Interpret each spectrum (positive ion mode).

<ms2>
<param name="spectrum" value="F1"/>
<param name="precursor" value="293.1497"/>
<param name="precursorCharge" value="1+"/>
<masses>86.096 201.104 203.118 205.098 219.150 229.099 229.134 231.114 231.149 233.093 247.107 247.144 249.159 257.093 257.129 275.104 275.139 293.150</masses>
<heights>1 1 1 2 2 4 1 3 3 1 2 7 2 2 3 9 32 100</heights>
<assignment>"C5H12N+" "" "C12H15N2O+" "C11H13N2O2+" "C13H19N2O+" "" "C14H17N2O+" "" "C14H19N2O+" "" "C13H15N2O3+" "C14H19N2O2+" "C14H21N2O2+" "" "C15H17N2O2+" "" "C15H19N2O3+" "C15H21N2O4+ (precursor)"</assignment>
</ms2>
The ion is C15H21N2O4+. RT 2.9 min.

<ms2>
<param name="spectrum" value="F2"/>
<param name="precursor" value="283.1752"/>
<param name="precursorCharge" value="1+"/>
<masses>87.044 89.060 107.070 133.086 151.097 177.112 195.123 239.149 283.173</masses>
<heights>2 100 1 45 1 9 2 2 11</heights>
<assignment>"C4H7O2+" "C4H9O2+ (*CCOCCO)" "" "" "C6H15O4+ (*OCCOCCOCCO)" "C8H17O4+ (*CCOCCOCCOCCO)" "C8H19O5+ (*OCCOCCOCCOCCO)" "C10H23O6+" "C12H27O7+ (precursor)"</assignment>
</ms2>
[M+H]+ of Hexaethylene glycol (C12H26O7); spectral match. OCCOCCOCCOCCOCCOCCO. Class: Organic oxygen compounds > Organooxygen compounds. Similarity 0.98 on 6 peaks. RT 2.9 min.

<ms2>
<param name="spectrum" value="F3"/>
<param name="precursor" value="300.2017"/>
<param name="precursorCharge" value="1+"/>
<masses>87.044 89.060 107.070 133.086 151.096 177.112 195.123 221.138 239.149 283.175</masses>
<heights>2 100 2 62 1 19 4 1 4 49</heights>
<assignment>"" "C4H9O2+ (*CCOCCO)" "" "" "" "" "" "" "" "C12H27O7+"</assignment>
</ms2>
[M+NH4]+ of C12H26O7: Hexaethylene glycol, OCCOCCOCCOCCOCCOCCO. Likely class: Organooxygen compounds. RT 2.9 min.
Possible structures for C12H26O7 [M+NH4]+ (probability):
- 0.95 Hexaethylene glycol, OCCOCCOCCOCCOCCOCCO
- 0.05 none of these

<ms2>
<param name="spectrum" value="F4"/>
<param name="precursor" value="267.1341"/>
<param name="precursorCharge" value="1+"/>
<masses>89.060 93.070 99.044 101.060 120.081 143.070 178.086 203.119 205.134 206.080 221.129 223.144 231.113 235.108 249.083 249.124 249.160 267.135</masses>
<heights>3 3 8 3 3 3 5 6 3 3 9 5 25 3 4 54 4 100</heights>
<assignment>"C4H9O2+" "C7H9+" "C5H7O2+" "C5H9O2+" "C8H10N+" "C7H11O3+" "C10H12NO2+" "" "C12H17N2O+" "" "" "C12H19N2O2+" "C13H15N2O2+" "C12H15N2O3+" "" "C13H17N2O3+" "" "C13H19N2O4+ (precursor)"</assignment>
</ms2>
Ion C13H19N2O4+, likely [M+H]+ of C13H18N2O4; structure open. RT 3.0 min.

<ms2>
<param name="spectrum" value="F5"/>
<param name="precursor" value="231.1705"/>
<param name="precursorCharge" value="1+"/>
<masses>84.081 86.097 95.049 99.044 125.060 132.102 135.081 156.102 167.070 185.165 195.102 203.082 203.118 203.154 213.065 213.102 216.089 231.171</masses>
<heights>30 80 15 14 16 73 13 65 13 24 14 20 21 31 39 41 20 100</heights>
<assignment>"C5H10N+" "C5H12N+" "C6H7O+" "C5H7O2+" "C7H9O2+" "C6H14NO2+" "C9H11O+" "C8H14NO2+" "" "C10H21N2O+" "" "" "" "" "" "" "" "C11H23N2O3+ (precursor)"</assignment>
</ms2>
Ion C11H23N2O3+, likely [M+H]+ of C11H22N2O3; structure open. RT 3.0 min.

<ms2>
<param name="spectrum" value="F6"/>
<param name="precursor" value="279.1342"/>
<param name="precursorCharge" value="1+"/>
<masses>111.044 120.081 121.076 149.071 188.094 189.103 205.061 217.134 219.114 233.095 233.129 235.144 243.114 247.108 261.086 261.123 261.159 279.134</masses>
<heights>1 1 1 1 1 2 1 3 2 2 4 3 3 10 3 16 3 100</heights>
<assignment>"C6H7O2+" "C8H10N+" "C7H9N2+" "C8H9N2O+" "" "C11H13N2O+" "C10H9N2O3+" "C13H17N2O+" "" "" "C13H17N2O2+" "C13H19N2O2+" "" "C13H15N2O3+" "" "C14H17N2O3+" "" "C14H19N2O4+ (precursor)"</assignment>
</ms2>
Best ion formula, uncertain: C14H19N2O4+. RT 3.0 min.

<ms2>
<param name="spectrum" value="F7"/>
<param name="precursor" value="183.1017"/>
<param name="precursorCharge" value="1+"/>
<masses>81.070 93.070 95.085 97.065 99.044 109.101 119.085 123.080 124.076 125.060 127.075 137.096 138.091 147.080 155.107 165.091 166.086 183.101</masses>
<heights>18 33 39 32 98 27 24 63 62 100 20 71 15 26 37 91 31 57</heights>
<assignment>"C6H9+" "C7H9+" "C7H11+" "C6H9O+" "C5H7O2+" "C8H13+" "C9H11+" "" "" "C7H9O2+" "C7H11O2+" "C9H13O+" "" "C10H11O+" "C9H15O2+" "C10H13O2+" "" "C10H15O3+ (precursor)"</assignment>
</ms2>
The ion is C10H15O3+. RT 3.1 min.

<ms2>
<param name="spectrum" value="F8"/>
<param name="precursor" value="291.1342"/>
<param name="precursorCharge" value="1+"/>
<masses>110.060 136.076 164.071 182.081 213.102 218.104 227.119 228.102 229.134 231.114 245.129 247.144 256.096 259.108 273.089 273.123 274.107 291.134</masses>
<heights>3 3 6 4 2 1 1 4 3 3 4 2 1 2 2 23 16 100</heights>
<assignment>"C6H8NO+" "C8H10NO+" "C9H10NO2+" "C9H12NO3+" "C13H13N2O+" "" "" "C14H14NO2+" "C14H17N2O+" "C13H15N2O2+" "C14H17N2O2+" "C14H19N2O2+" "C15H14NO3+" "C14H15N2O3+" "" "C15H17N2O3+" "C15H16NO4+" "C15H19N2O4+ (precursor)"</assignment>
</ms2>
The ion is C15H19N2O4+. RT 3.1 min.

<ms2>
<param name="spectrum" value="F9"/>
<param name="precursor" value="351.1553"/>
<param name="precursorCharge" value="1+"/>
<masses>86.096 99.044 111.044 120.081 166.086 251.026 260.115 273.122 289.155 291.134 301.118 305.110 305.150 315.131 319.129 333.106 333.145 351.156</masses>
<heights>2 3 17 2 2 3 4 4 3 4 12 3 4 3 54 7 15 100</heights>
<assignment>"C5H12N+" "C5H7O2+" "C6H7O2+" "C8H10N+" "C9H12NO2+" "" "" "" "C16H21N2O3+" "C15H19N2O4+" "C16H17N2O4+" "" "C16H21N2O4+" "" "C16H19N2O5+" "" "C17H21N2O5+" "C17H23N2O6+ (precursor)"</assignment>
</ms2>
The ion is C17H23N2O6+. RT 3.1 min.

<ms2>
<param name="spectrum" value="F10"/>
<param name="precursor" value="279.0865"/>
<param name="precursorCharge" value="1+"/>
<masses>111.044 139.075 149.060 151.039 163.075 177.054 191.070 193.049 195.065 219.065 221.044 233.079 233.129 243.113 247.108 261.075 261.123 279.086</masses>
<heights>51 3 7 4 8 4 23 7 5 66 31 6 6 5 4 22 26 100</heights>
<assignment>"C6H7O2+" "C8H11O2+" "C9H9O2+" "C8H7O3+" "C10H11O2+" "C10H9O3+" "C11H11O3+" "C10H9O4+" "C10H11O4+" "C12H11O4+" "C11H9O5+" "" "" "" "" "C14H13O5+" "" "C14H15O6+ (precursor)"</assignment>
</ms2>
The ion is C14H15O6+. RT 3.1 min.

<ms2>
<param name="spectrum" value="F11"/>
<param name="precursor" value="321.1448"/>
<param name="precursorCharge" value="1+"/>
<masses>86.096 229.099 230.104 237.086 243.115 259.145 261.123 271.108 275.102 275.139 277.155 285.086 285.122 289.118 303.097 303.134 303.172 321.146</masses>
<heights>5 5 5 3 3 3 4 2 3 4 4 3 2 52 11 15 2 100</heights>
<assignment>"C5H12N+" "" "" "C11H13N2O4+" "" "C15H19N2O2+" "C14H17N2O3+" "C15H15N2O3+" "" "C15H19N2O3+" "C15H21N2O3+" "" "" "C15H17N2O4+" "" "C16H19N2O4+" "" "C16H21N2O5+ (precursor)"</assignment>
</ms2>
The ion is C16H21N2O5+. RT 3.1 min.

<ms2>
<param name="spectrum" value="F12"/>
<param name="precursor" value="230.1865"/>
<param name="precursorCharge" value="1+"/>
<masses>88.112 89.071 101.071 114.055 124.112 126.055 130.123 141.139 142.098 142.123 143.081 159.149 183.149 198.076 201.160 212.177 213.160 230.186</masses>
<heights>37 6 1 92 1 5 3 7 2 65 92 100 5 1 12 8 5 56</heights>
<assignment>"C5H14N+" "C3H9N2O+" "" "C5H8NO2+" "" "C6H8NO2+" "" "C8H17N2+" "" "C8H16NO+" "C6H11N2O2+" "C8H19N2O+" "C10H19N2O+" "" "C10H21N2O2+" "" "C11H21N2O2+" "C11H24N3O2+ (precursor)"</assignment>
</ms2>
Ion C11H24N3O2+, likely [M+H]+ of C11H23N3O2; structure open. Likely class: Carboxylic acids and derivatives. RT 3.1 min.

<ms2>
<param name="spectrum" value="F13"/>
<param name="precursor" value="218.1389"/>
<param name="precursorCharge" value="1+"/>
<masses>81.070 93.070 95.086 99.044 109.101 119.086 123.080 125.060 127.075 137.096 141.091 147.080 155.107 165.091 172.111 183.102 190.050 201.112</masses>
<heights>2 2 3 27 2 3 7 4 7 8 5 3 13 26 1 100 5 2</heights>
<assignment>"" "" "" "C5H7O2+" "" "" "" "" "C7H11O2+" "C9H13O+" "C8H13O2+" "" "C9H15O2+" "C10H13O2+" "" "C10H15O3+" "" ""</assignment>
</ms2>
Ion C10H20NO4+, likely [M+NH4]+ of C10H16O4; structure open. RT 3.1 min.
Possible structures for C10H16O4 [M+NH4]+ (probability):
- 0.18 6,9-dioxo-decanoic acid, CC(=O)CCC(=O)CCCCC(=O)O
- 0.82 none of these

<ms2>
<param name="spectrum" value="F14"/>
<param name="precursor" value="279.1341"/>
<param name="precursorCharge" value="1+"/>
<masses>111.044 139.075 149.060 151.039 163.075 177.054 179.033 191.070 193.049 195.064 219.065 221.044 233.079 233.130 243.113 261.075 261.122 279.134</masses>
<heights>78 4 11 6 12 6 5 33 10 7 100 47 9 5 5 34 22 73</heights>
<assignment>"C6H7O2+" "C8H11O2+" "C9H9O2+" "C8H7O3+" "C10H11O2+" "C10H9O3+" "C9H7O4+" "C11H11O3+" "C10H9O4+" "C10H11O4+" "C12H11O4+" "" "" "" "C14H15N2O2+" "" "C14H17N2O3+" "C14H19N2O4+ (precursor)"</assignment>
</ms2>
The ion is C14H19N2O4+. RT 3.1 min.

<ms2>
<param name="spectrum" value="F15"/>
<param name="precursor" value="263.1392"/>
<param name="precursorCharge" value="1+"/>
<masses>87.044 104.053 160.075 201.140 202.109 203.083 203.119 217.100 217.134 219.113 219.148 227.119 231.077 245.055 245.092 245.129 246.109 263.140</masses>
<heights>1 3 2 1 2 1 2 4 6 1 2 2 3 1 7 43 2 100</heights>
<assignment>"" "" "" "" "" "" "" "" "C13H17N2O+" "" "C13H19N2O+" "" "" "" "" "C14H17N2O2+" "" "C14H19N2O3+ (precursor)"</assignment>
</ms2>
The ion is C14H19N2O3+. RT 3.2 min.

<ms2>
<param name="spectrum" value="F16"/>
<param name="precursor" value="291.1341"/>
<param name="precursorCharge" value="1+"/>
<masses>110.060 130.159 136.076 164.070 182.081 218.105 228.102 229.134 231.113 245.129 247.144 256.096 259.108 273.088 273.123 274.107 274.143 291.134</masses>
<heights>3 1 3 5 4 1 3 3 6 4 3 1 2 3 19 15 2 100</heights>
<assignment>"C6H8NO+" "" "C8H10NO+" "C9H10NO2+" "C9H12NO3+" "" "C14H14NO2+" "C14H17N2O+" "C13H15N2O2+" "C14H17N2O2+" "C14H19N2O2+" "C15H14NO3+" "C14H15N2O3+" "" "C15H17N2O3+" "C15H16NO4+" "" "C15H19N2O4+ (precursor)"</assignment>
</ms2>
The ion is C15H19N2O4+. RT 3.2 min.

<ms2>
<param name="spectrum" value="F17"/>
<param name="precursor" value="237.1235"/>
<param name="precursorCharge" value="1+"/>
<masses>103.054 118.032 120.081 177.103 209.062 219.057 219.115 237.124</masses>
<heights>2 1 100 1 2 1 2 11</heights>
<assignment>"" "" "C8H10N+" "" "" "" "" "C12H17N2O3+ (precursor)"</assignment>
</ms2>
Ion C12H17N2O3+, likely [M+H]+ of C12H16N2O3; structure open. Likely class: Carboxylic acids and derivatives. RT 3.2 min.
Possible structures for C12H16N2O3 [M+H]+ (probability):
- 0.14 2-(ethylcarbamoylamino)-3-phenylpropanoic acid, CCNC(=O)NC(Cc1ccccc1)C(=O)O
- 0.11 Ala-phe, CC(N)C(=O)NC(Cc1ccccc1)C(=O)O
- 0.05 beta-Ala-Phe, NCCC(=O)NC(Cc1ccccc1)C(=O)O
- 0.70 none of these

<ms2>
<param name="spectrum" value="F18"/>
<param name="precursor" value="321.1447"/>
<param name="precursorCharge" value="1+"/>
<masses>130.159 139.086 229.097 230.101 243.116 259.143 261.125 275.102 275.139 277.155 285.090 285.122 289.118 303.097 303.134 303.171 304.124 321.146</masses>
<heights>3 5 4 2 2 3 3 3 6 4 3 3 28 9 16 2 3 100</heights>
<assignment>"" "C7H11N2O+" "C13H13N2O2+" "C10H16NO5+" "" "" "" "C14H15N2O4+" "C15H19N2O3+" "C15H21N2O3+" "" "C16H17N2O3+" "C15H17N2O4+" "" "C16H19N2O4+" "" "" "C16H21N2O5+ (precursor)"</assignment>
</ms2>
The ion is C16H21N2O5+. RT 3.2 min.

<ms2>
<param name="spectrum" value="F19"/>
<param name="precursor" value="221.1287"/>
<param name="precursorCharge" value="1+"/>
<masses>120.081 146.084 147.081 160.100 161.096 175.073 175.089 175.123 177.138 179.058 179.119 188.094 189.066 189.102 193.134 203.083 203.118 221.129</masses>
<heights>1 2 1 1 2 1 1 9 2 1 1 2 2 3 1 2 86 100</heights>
<assignment>"" "" "" "" "" "" "" "C11H15N2+" "" "" "" "" "" "" "" "" "C12H15N2O+" "C12H17N2O2+ (precursor)"</assignment>
</ms2>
Ion C12H17N2O2+, likely [M+H]+ of C12H16N2O2; structure open. RT 3.2 min.

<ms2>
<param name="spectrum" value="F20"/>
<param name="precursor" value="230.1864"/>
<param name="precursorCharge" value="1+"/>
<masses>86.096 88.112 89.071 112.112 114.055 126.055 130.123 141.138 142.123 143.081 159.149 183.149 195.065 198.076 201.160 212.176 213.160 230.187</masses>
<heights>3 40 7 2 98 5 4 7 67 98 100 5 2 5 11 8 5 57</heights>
<assignment>"" "C5H14N+" "C3H9N2O+" "" "C5H8NO2+" "C6H8NO2+" "" "C8H17N2+" "C8H16NO+" "C6H11N2O2+" "C8H19N2O+" "C10H19N2O+" "" "" "C10H21N2O2+" "C11H22N3O+" "C11H21N2O2+" "C11H24N3O2+ (precursor)"</assignment>
</ms2>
Ion C11H24N3O2+, likely [M+H]+ of C11H23N3O2; structure open. Likely class: Carboxylic acids and derivatives. RT 3.2 min.

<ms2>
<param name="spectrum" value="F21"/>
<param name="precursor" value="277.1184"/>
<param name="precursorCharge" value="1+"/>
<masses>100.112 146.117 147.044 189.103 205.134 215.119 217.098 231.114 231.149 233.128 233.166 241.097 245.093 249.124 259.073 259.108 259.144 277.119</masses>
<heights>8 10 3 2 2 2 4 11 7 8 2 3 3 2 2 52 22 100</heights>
<assignment>"" "" "C9H7O2+" "" "" "C13H15N2O+" "" "C13H15N2O2+" "" "C13H17N2O2+" "" "C14H13N2O2+" "C13H13N2O3+" "" "" "C14H15N2O3+" "" "C14H17N2O4+ (precursor)"</assignment>
</ms2>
The ion is C14H17N2O4+. RT 3.2 min.

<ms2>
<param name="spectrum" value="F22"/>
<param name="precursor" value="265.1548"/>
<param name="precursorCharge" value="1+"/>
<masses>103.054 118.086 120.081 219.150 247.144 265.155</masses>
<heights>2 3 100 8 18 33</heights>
<assignment>"" "" "C8H10N+" "C13H19N2O+" "C14H19N2O2+" "C14H21N2O3+ (precursor)"</assignment>
</ms2>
Ion C14H21N2O3+, likely [M+H]+ of C14H20N2O3; structure open. Likely class: Carboxylic acids and derivatives. RT 3.2 min.
Possible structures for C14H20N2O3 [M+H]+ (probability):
- 0.29 Phenylalanylvaline, CC(C)C(NC(=O)C(N)Cc1ccccc1)C(=O)O
- 0.71 none of these

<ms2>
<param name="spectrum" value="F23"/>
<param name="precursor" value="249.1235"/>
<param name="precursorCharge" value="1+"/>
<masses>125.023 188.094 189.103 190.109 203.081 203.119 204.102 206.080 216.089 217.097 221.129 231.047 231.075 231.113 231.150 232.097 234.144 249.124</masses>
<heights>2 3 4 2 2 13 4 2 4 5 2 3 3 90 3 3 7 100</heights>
<assignment>"" "" "C11H13N2O+" "" "" "C12H15N2O+" "C12H14NO2+" "" "" "C12H13N2O2+" "" "" "" "C13H15N2O2+" "" "" "" "C13H17N2O3+ (precursor)"</assignment>
</ms2>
The ion is C13H17N2O3+. RT 3.2 min.
Possible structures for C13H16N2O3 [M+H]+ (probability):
- 0.07 CC1=C(N2CC2)C(=O)C(CCO)=C(N2CC2)C1=O
- 0.07 Cc1c(CO)c2c(n1C)C(=O)C=C(N(C)C)C2=O
- 0.86 none of these

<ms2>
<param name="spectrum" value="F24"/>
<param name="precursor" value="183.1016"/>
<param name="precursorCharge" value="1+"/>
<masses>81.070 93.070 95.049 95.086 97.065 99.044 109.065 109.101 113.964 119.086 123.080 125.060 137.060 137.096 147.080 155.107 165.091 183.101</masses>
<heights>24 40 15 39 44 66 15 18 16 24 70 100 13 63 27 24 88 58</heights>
<assignment>"C6H9+" "C7H9+" "C6H7O+" "C7H11+" "C6H9O+" "C5H7O2+" "C7H9O+" "C8H13+" "" "C9H11+" "" "C7H9O2+" "C8H9O2+" "C9H13O+" "C10H11O+" "C9H15O2+" "C10H13O2+" "C10H15O3+ (precursor)"</assignment>
</ms2>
The ion is C10H15O3+. RT 3.2 min.

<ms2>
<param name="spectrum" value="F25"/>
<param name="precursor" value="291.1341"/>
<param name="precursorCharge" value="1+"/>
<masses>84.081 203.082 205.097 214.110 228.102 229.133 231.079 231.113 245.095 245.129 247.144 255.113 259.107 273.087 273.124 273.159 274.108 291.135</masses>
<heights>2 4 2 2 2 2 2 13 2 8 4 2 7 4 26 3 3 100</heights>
<assignment>"C5H10N+" "C11H11N2O2+" "C11H13N2O2+" "" "C14H14NO2+" "C14H17N2O+" "" "C13H15N2O2+" "" "C14H17N2O2+" "C14H19N2O2+" "C15H15N2O2+" "C14H15N2O3+" "" "C15H17N2O3+" "" "C15H16NO4+" "C15H19N2O4+ (precursor)"</assignment>
</ms2>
The ion is C15H19N2O4+. RT 3.3 min.

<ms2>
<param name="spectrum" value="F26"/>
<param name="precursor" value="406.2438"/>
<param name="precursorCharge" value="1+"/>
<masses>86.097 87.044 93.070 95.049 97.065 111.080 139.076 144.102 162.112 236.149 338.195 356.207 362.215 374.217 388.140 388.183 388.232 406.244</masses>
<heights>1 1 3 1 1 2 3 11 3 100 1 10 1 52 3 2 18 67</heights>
<assignment>"" "" "" "" "" "" "" "C7H14NO2+" "" "C10H22NO5+" "" "C18H30NO6+" "" "C18H32NO7+" "" "" "C19H34NO7+" "C19H36NO8+ (precursor)"</assignment>
</ms2>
Best ion formula, uncertain: C19H36NO8+. Likely class: Fatty Acyls. RT 3.4 min.

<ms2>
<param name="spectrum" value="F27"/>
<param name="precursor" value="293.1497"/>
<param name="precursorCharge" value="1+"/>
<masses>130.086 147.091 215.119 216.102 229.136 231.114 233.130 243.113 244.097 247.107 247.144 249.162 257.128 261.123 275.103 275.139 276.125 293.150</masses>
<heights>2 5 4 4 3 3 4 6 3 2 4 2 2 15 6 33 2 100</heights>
<assignment>"C6H12NO2+" "C9H11N2+" "C13H15N2O+" "C13H14NO2+" "" "C13H15N2O2+" "" "C14H15N2O2+" "C14H14NO3+" "" "C14H19N2O2+" "" "C15H17N2O2+" "C14H17N2O3+" "" "C15H19N2O3+" "" "C15H21N2O4+ (precursor)"</assignment>
</ms2>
The ion is C15H21N2O4+. RT 3.4 min.

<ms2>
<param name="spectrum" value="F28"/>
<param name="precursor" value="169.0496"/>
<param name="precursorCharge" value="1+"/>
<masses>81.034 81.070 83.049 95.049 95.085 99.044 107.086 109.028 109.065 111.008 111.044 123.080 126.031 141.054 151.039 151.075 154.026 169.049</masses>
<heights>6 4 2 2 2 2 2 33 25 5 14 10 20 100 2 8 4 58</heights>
<assignment>"C5H5O+" "" "" "" "" "" "" "C6H5O2+" "" "C5H3O3+" "C6H7O2+" "" "C6H6O3+•" "C7H9O3+" "" "" "" "C8H9O4+ (precursor)"</assignment>
</ms2>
The ion is C8H9O4+. RT 3.4 min.

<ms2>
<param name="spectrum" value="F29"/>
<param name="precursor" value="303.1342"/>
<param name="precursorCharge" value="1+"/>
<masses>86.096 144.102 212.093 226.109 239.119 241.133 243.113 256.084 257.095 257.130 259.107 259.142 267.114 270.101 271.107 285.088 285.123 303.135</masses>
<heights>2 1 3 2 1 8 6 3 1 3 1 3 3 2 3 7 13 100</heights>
<assignment>"C5H12N+" "C7H14NO2+" "" "C14H14N2O+•" "C15H15N2O+" "C15H17N2O+" "C14H15N2O2+" "C14H12N2O3+•" "" "" "C14H15N2O3+" "" "C16H15N2O2+" "C15H14N2O3+•" "C15H15N2O3+" "" "C16H17N2O3+" "C16H19N2O4+ (precursor)"</assignment>
</ms2>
The ion is C16H19N2O4+. RT 3.4 min.

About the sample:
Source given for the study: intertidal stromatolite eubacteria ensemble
Mass spectrometer: Q Exactive
Preparation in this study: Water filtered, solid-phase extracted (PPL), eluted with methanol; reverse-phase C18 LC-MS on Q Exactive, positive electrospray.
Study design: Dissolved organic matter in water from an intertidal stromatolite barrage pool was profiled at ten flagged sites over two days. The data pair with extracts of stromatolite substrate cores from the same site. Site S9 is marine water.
This injection: material: pool water (dissolved organic matter); site: S7; setting: stromatolite barrage pool; method: C18 reverse phase, positive ESI, Q Exactive
Data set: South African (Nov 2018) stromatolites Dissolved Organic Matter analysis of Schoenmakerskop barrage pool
